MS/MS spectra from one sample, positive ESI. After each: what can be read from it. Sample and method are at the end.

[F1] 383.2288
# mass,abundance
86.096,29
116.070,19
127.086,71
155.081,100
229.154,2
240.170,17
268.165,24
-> Ion C18H31N4O5+, likely [M+H]+ of C18H30N4O5; structure open. Likely class: Polypeptides. Estimated probability 0.98. RT 1.9 min.
Assigned peaks: 268.165: C13H22N3O3+ | 240.170: C12H22N3O2+ | 155.081: C7H11N2O2+ | 127.086: C6H11N2O+ | 116.070: C5H10NO2+ | 86.096: C5H12N+
Possible structures for C18H30N4O5 [M+H]+ (probability): CCC(C)C(NC(=O)C1CCCN1C(=O)CN)C(=O)N1CCCC1C(=O)O (18%) | CC(C)CC(NC(=O)C1CCCN1C(=O)CN)C(=O)N1CCCC1C(=O)O (in silico) (8%) | none of these (74%)

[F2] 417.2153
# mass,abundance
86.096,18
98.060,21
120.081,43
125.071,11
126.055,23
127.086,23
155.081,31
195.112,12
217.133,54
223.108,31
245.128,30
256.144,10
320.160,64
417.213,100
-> Ion C21H29N4O5+, likely [M+H]+ of C21H28N4O5; structure open. Likely class: Polypeptides. Estimated probability 0.99. RT 2.0 min.
Assigned peaks: 417.213: C21H29N4O5+ precursor | 320.160: C16H22N3O4+ (C5H7NO lost) | 256.144: C15H18N3O+ | 245.128: C14H17N2O2+ | 223.108: C11H15N2O3+ | 217.133: C13H17N2O+ | 195.112: C10H15N2O2+ | 155.081: C7H11N2O2+ | 127.086: C6H11N2O+ | 126.055: C6H8NO2+ | 125.071: C6H9N2O+ | 120.081: C8H10N+ | 98.060: C5H8NO+ | 86.096: C5H12N+
Possible structures for C21H28N4O5 [M+H]+ (probability): O=C(O)CNC(=O)C(Cc1ccccc1)NC(=O)C1CCCN1C(=O)C1CCCN1 (in silico) (16%) | none of these (84%)

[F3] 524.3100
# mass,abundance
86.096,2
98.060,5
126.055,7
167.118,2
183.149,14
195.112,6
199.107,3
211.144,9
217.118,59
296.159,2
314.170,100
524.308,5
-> Ion C25H42N5O7+, likely [M+H]+ of C25H41N5O7; structure open. Likely class: Polypeptides. Estimated probability 1.00. RT 2.0 min.
Assigned peaks: 524.308: C25H42N5O7+ precursor | 314.170: C14H24N3O5+ | 217.118: C9H17N2O4+ | 211.144: C11H19N2O2+ | 195.112: C10H15N2O2+ | 183.149: C10H19N2O+ | 126.055: C6H8NO2+ | 98.060: C5H8NO+
Possible structures for C25H41N5O7 [M+H]+ (probability): CCC(C)C(NC(=O)C1CCCN1)C(=O)N1CCCC1C(=O)N1CCCC1C(=O)NC(C(=O)O)C(C)O (in silico) (16%) | CC(C)CC(NC(=O)C1CCCN1)C(=O)N1CCCC1C(=O)N1CCCC1C(=O)NC(C(=O)O)C(C)O (in silico) (8%) | none of these (76%)

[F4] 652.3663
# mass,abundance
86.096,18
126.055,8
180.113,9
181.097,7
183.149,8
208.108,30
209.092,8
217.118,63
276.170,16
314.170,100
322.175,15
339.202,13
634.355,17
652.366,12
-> Ion C30H50N7O9+, likely [M+H]+ of C30H49N7O9; structure open. Likely class: Polypeptides. Estimated probability 0.98. RT 2.0 min.
Assigned peaks: 652.366: C30H50N7O9+ precursor | 634.355: C30H48N7O8+ (H2O lost) | 276.170: C15H22N3O2+ | 209.092: C10H13N2O3+ | 208.108: C10H14N3O2+ | 183.149: C10H19N2O+ | 181.097: C9H13N2O2+ | 180.113: C9H14N3O+ | 126.055: C6H8NO2+ | 86.096: C5H12N+
Possible structures for C30H49N7O9 [M+H]+ (probability): CC(C)CC(NC(=O)C1CCCN1C(=O)C(N)CCC(N)=O)C(=O)N1CCCC1C(=O)N1CCCC1C(=O)NC(C(=O)O)C(C)O (in silico) (16%) | none of these (84%)

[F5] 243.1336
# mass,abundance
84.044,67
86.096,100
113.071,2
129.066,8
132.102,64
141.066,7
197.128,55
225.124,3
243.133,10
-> Composition C11H19N2O4+; not identified further. Likely class: Carboxylic acids and derivatives. Estimated probability 1.00. RT 2.0 min.
Assigned peaks: 243.133: C11H19N2O4+ precursor | 197.128: C10H17N2O2+ (CH2O2 lost) | 141.066: C6H9N2O2+ | 132.102: C6H14NO2+ | 129.066: C5H9N2O2+ | 86.096: C5H12N+ | 84.044: C4H6NO+

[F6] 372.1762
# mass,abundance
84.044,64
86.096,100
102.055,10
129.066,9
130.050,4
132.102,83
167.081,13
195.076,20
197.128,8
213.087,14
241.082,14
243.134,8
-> Composition C16H26N3O7+; not identified further. Likely class: Carboxylic acids and derivatives. Estimated probability 1.00. RT 2.0 min.
Assigned peaks: 243.134: C11H19N2O4+ | 241.082: C10H13N2O5+ | 213.087: C9H13N2O4+ | 197.128: C10H17N2O2+ | 195.076: C9H11N2O3+ | 167.081: C8H11N2O2+ | 132.102: C6H14NO2+ | 130.050: C5H8NO3+ | 129.066: C5H9N2O2+ | 102.055: C4H8NO2+ | 86.096: C5H12N+ | 84.044: C4H6NO+
Possible structures for C16H27N3O8 [M+H-H2O]+ (probability): Glu-Glu-Leu, CC(C)CC(NC(=O)C(CCC(=O)O)NC(=O)C(N)CCC(=O)O)C(=O)O (10%) | Glu-Glu-Ile, CCC(C)C(NC(=O)C(CCC(=O)O)NC(=O)C(N)CCC(=O)O)C(=O)O (4%) | none of these (86%)

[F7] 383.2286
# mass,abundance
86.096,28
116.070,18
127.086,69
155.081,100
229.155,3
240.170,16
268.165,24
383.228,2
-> Ion C18H31N4O5+, likely [M+H]+ of C18H30N4O5; structure open. Likely class: Polypeptides. Estimated probability 0.98. RT 2.0 min.
Assigned peaks: 383.228: C18H31N4O5+ precursor | 268.165: C13H22N3O3+ | 240.170: C12H22N3O2+ | 155.081: C7H11N2O2+ | 127.086: C6H11N2O+ | 116.070: C5H10NO2+ | 86.096: C5H12N+
Possible structures for C18H30N4O5 [M+H]+ (probability): CCC(C)C(NC(=O)C1CCCN1C(=O)CN)C(=O)N1CCCC1C(=O)O (18%) | CC(C)CC(NC(=O)C1CCCN1C(=O)CN)C(=O)N1CCCC1C(=O)O (in silico) (8%) | none of these (74%)

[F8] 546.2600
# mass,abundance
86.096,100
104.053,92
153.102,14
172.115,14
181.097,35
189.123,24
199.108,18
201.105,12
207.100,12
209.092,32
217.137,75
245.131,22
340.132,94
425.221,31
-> Ion C23H40N5O8S+, likely [M+H]+ of C23H39N5O8S; structure open. Likely class: Polypeptides. Estimated probability 0.99. RT 2.0 min.
Assigned peaks: 340.132: C15H22N3O4S+ | 217.137: C10H21N2OS+ | 209.092: C10H13N2O3+ | 201.105: C9H17N2OS+ | 199.108: C9H15N2O3+ | 189.123: C8H17N2O3+ | 181.097: C9H13N2O2+ | 172.115: C9H18NS+ | 153.102: C8H13N2O+ | 104.053: C4H10NS+ | 86.096: C5H12N+
Possible structures for C23H39N5O8S [M+H]+ (probability): CSCCC(NC(=O)C1CCCN1C(=O)C(N)CCC(=O)O)C(=O)NC(CC(C)C)C(=O)NCC(=O)O (in silico) (12%) | CCC(C)C(NC(=O)C(CCSC)NC(=O)C1CCCN1C(=O)C(N)CCC(=O)O)C(=O)NCC(=O)O (in silico) (4%) | none of these (84%)

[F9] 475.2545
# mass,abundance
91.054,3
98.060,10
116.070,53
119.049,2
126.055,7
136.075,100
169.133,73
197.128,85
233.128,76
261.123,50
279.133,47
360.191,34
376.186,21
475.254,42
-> Ion C24H35N4O6+, likely [M+H]+ of C24H34N4O6; structure open. Likely class: Polypeptides. Estimated probability 1.00. RT 2.0 min.
Assigned peaks: 475.254: C24H35N4O6+ precursor | 376.186: C19H26N3O5+ (C5H9NO lost) | 360.191: C19H26N3O4+ | 279.133: C14H19N2O4+ | 261.123: C14H17N2O3+ | 233.128: C13H17N2O2+ | 197.128: C10H17N2O2+ | 169.133: C9H17N2O+ | 136.075: C8H10NO+ | 126.055: C6H8NO2+ | 116.070: C5H10NO2+ | 98.060: C5H8NO+
Possible structures for C24H34N4O6 [M+H]+ (probability): CC(C)C(N)C(=O)N1CCCC1C(=O)NC(Cc1ccc(O)cc1)C(=O)N1CCCC1C(=O)O (in silico) (23%) | none of these (77%)

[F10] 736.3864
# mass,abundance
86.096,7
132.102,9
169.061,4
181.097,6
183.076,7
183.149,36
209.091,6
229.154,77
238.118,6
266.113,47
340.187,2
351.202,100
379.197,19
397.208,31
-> Unassigned. RT 2.1 min.

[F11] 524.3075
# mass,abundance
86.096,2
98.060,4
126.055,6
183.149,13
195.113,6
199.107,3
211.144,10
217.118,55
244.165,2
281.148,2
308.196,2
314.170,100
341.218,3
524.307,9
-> Ion C25H42N5O7+, likely [M+H]+ of C25H41N5O7; structure open. Likely class: Polypeptides. Estimated probability 1.00. RT 2.1 min.
Assigned peaks: 524.307: C25H42N5O7+ precursor | 314.170: C14H24N3O5+ | 217.118: C9H17N2O4+ | 211.144: C11H19N2O2+ | 195.113: C10H15N2O2+ | 183.149: C10H19N2O+ | 126.055: C6H8NO2+ | 98.060: C5H8NO+
Possible structures for C25H41N5O7 [M+H]+ (probability): CCC(C)C(NC(=O)C1CCCN1)C(=O)N1CCCC1C(=O)N1CCCC1C(=O)NC(C(=O)O)C(C)O (in silico) (16%) | CC(C)CC(NC(=O)C1CCCN1)C(=O)N1CCCC1C(=O)N1CCCC1C(=O)NC(C(=O)O)C(C)O (in silico) (8%) | none of these (76%)

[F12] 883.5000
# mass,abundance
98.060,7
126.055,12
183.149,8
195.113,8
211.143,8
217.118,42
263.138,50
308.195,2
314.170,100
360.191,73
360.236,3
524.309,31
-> Not annotated. RT 2.1 min.

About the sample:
Species: Pseudomonas
Acquired on: Q Exactive
Title: Fractions Pseudomonas
Accession: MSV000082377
